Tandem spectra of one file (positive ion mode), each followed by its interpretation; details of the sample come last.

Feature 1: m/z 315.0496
60.0452, 0.04
215.0345, 0.02
216.0416, 0.05
227.0338, 0.04 <C13H7O4+ loss of C3H4O3>
244.0368, 0.27 <C13H8O5+•>
255.0286, 0.10
259.0602, 0.05 <C14H11O5+ loss of C2O2>
271.0232, 0.05
272.0315, 0.06 <C14H8O6+•>
283.0236, 0.58
284.0284, 0.04
287.0544, 0.10 <C15H11O6+ loss of CO>
300.0265, 0.20 <C15H8O7+•>
315.0496, 1.00 <C16H11O7+ precursor>
Identity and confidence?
C16H11O7+; most likely C16H10O7 as [M+H]+. No structure assigned. Collision energy 27.5.

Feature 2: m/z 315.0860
134.0362, 0.06 <C8H6O2+•>
138.0311, 0.03
167.0340, 0.14 <C8H7O4+ loss of C9H8O2>
184.0367, 0.04 <C8H8O5+•>
212.0466, 0.03
227.0702, 0.04 <C14H11O3+ loss of C3H4O3>
240.0416, 0.05 <C14H8O4+•>
243.0653, 0.17 <C14H11O4+ loss of C3H4O2>
244.0727, 0.05 <C14H12O4+•>
255.0649, 0.11 <C15H11O4+ loss of C2H4O2>
283.0600, 0.16 <C16H11O5+ loss of CH4O>
299.0546, 0.04 <C16H11O6+ loss of CH4>
300.0627, 0.32 <C16H12O6+•>
315.0860, 1.00 <C17H15O6+ precursor>
What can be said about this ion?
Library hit: Odoratin; C17H14O6; [M+H]+; COc1ccc(-c2coc3cc(O)c(OC)cc3c2=O)cc1O. Collision energy 27.5.

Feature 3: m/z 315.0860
134.0363, 0.03
167.0340, 0.07 <C8H7O4+ loss of C9H8O2>
184.0368, 0.06 <C8H8O5+•>
212.0469, 0.03 <C13H8O3+•>
229.0496, 0.03 <C13H9O4+ loss of C4H6O2>
240.0415, 0.05 <C14H8O4+•>
243.0649, 0.08 <C14H11O4+ loss of C3H4O2>
244.0727, 0.05 <C14H12O4+•>
255.0651, 0.05 <C15H11O4+ loss of C2H4O2>
272.0678, 0.03
283.0600, 0.05 <C16H11O5+ loss of CH4O>
299.0548, 0.06 <C16H11O6+ loss of CH4>
300.0625, 0.30 <C16H12O6+•>
315.0859, 1.00 <C17H15O6+ precursor>
What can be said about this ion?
Level 2: Odoratin | C17H14O6 | [M+H]+ | COc1ccc(-c2coc3cc(O)c(OC)cc3c2=O)cc1O. Collision energy 27.5.

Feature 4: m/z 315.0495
68.9978, 0.04
105.0340, 0.04 <C7H5O+>
133.0286, 0.03 <C8H5O2+ loss of C8H6O5>
136.0618, 0.04
137.0231, 0.03 <C7H5O3+ loss of C9H6O4>
151.0390, 0.08 <C8H7O3+ loss of C8H4O4>
153.0182, 0.29 <C7H5O4+ loss of C9H6O3>
153.0544, 0.06
201.0550, 0.04 <C12H9O3+ loss of C4H2O4>
217.0495, 0.04 <C12H9O4+ loss of C4H2O3>
229.0495, 0.56 <C13H9O4+ loss of C3H2O3>
257.0444, 0.35 <C14H9O5+ loss of C2H2O2>
285.0391, 0.13 <C15H9O6+ loss of CH2O>
315.0500, 1.00 <C16H11O7+ precursor>
Annotation?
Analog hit: Bracteatin | O=C1C(=Cc2cc(O)c(O)c(O)c2)Oc2cc(O)cc(O)c21 | [M+H]+ | delta +12.0000 | +C. Likely C16H10O7, observed as [M+H]+. The link is tentative. Collision energy 27.5.

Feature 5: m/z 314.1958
67.0550, 0.17 <C5H7+>
79.0549, 0.18 <C6H7+>
81.0705, 0.30 <C6H9+>
84.0450, 0.15 <C4H6NO+>
86.0606, 0.61 <C4H8NO+>
87.0446, 0.47 <C4H7O2+>
93.0704, 0.17 <C7H9+>
95.0860, 0.15 <C7H11+>
112.0761, 0.15 <C6H10NO+>
149.0961, 0.22 <C10H13O+ loss of C6H15NO4>
210.1487, 0.15 <C12H20NO2+ loss of C4H8O3>
211.1328, 0.15 <C12H19O3+ loss of C4H9NO2>
270.1696, 0.19 <C14H24NO4+ loss of C2H4O>
314.1960, 1.00 <C16H28NO5+ precursor>
Annotation?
Ion formula C16H28NO5+; adduct and structure open. Collision energy 27.5.

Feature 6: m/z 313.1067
121.0649, 0.03 <C8H9O+ loss of C10H8O4>
198.0526, 0.03 <C9H10O5+•>
211.0754, 0.02 <C14H11O2+ loss of C4H6O3>
213.0912, 0.04 <C14H13O2+ loss of C4H4O3>
239.0698, 0.03 <C15H11O3+ loss of C3H6O2>
241.0858, 0.04 <C15H13O3+ loss of C3H4O2>
255.0650, 0.03 <C15H11O4+ loss of C3H6O>
257.1171, 0.06 <C16H17O3+ loss of C2O2>
269.0807, 0.10 <C16H13O4+ loss of C2H4O>
270.0874, 0.03
284.0671, 0.02 <C16H12O5+•>
297.0755, 0.15 <C17H13O5+ loss of CH4>
298.0829, 0.07 <C17H14O5+•>
313.1066, 1.00 <C18H17O5+ precursor>
What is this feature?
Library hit: 4',6,7-Trimethoxyisoflavone; C18H16O5; [M+H]+; O=c1c(-c2ccc(OC)cc2)coc2cc(OC)c(OC)cc12. Collision energy 27.5.

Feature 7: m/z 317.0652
92.0262, 0.03 <C6H4O+•>
93.0341, 0.03 <C6H5O+>
153.0182, 0.18 <C7H5O4+ loss of C9H8O3>
217.0497, 0.04 <C12H9O4+ loss of C4H4O3>
228.0416, 0.04 <C13H8O4+•>
229.0494, 0.08 <C13H9O4+ loss of C3H4O3>
245.0446, 0.04 <C13H9O5+ loss of C3H4O2>
246.0522, 0.03 <C13H10O5+•>
257.0440, 0.05 <C14H9O5+ loss of C2H4O2>
273.0388, 0.03 <C14H9O6+ loss of C2H4O>
274.0471, 0.07 <C14H10O6+•>
285.0392, 0.08 <C15H9O6+ loss of CH4O>
302.0419, 0.22 <C15H10O7+•>
317.0653, 1.00 <C16H13O7+ precursor>
Best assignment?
Ion formula C16H13O7+; adduct and structure open. Collision energy 27.5.

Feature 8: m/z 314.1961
67.0550, 0.04 <C5H7+>
68.0502, 0.03 <C4H6N+>
69.0582, 0.04
70.0659, 0.54 <C4H8N+>
71.0500, 0.05 <C4H7O+>
79.0551, 0.04 <C6H7+>
81.0706, 0.03 <C6H9+>
83.0735, 0.05
98.0606, 0.04 <C5H8NO+>
105.0706, 0.03 <C8H9+>
236.1644, 0.05 <C14H22NO2+ loss of C2H6O3>
254.1750, 0.58 <C14H24NO3+ loss of C2H4O2>
296.1855, 0.07 <C16H26NO4+ loss of H2O>
314.1960, 1.00 <C16H28NO5+ precursor>
Which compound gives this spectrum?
Ion formula C16H28NO5+; adduct and structure open. Collision energy 27.5.

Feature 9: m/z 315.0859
111.0443, 0.03 <C6H7O2+>
119.0494, 0.05 <C8H7O+ loss of C9H8O5>
121.0650, 0.04 <C8H9O+ loss of C9H6O5>
139.0390, 0.03 <C7H7O3+ loss of C10H8O3>
148.0516, 0.06 <C9H8O2+•>
152.0104, 0.04 <C7H4O4+•>
167.0340, 0.14 <C8H7O4+ loss of C9H8O2>
175.0390, 0.09 <C10H7O3+ loss of C7H8O3>
240.0415, 0.05 <C14H8O4+•>
255.0652, 0.08 <C15H11O4+ loss of C2H4O2>
259.0966, 0.05 <C15H15O4+ loss of C2O2>
272.0676, 0.04 <C15H12O5+•>
300.0627, 0.09 <C16H12O6+•>
315.0860, 1.00 <C17H15O6+ precursor>
What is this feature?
C17H15O6+; most likely C17H14O6 as [M+H]+. No structure assigned. Collision energy 27.5.

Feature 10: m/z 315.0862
91.0548, 0.20 <C7H7+>
111.0444, 0.39 <C6H7O2+>
119.0495, 0.23 <C8H7O+ loss of C9H8O5>
123.0443, 0.22 <C7H7O2+ loss of C10H8O4>
133.0285, 0.40 <C8H5O2+ loss of C9H10O4>
135.0442, 0.65 <C8H7O2+ loss of C9H8O4>
137.0598, 0.13 <C8H9O2+ loss of C9H6O4>
139.0390, 0.24 <C7H7O3+ loss of C10H8O3>
149.0599, 0.12 <C9H9O2+ loss of C8H6O4>
151.0390, 0.41 <C8H7O3+ loss of C9H8O3>
165.0548, 0.26 <C9H9O3+ loss of C8H6O3>
167.0341, 0.33 <C8H7O4+ loss of C9H8O2>
193.0497, 0.42 <C10H9O4+ loss of C7H6O2>
315.0862, 1.00 <C17H15O6+ precursor>
Which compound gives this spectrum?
C17H15O6+; most likely C17H14O6 as [M+H]+. No structure assigned. Collision energy 27.5.

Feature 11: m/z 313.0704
79.0549, 0.03
135.0441, 1.00 <C8H7O2+ loss of C9H6O4>
212.0469, 0.04
255.0648, 0.05 <C15H11O4+ loss of C2H2O2>
257.0808, 0.42 <C15H13O4+ loss of C2O2>
285.0756, 0.21 <C16H13O5+ loss of CO>
313.0698, 0.06 <C17H13O6+ precursor>
What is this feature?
Ion formula C17H13O6+; adduct and structure open. Collision energy 27.5.

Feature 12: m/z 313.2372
55.0549, 0.27 <C4H7+>
67.0550, 0.46 <C5H7+>
69.0708, 0.41 <C5H9+>
79.0550, 0.32 <C6H7+>
81.0705, 0.58 <C6H9+>
83.0860, 0.24 <C6H11+>
91.0548, 0.26 <C7H7+>
93.0704, 0.54 <C7H9+>
95.0861, 1.00 <C7H11+>
105.0704, 0.30 <C8H9+>
109.1016, 0.20 <C8H13+>
113.0963, 0.22 <C7H13O+>
121.1012, 0.31 <C9H13+ loss of C9H20O4>
277.2154, 0.38 <C18H29O2+ loss of 2 H2O>
Annotation?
Ion formula C18H33O4+; adduct and structure open. Collision energy 27.5.

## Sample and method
Source given for the study: Sesbania cannabina
Instrument: Q Exactive
Study: Reference metabolome of Sesbania cannabina, several tissues, redundant spectra removed
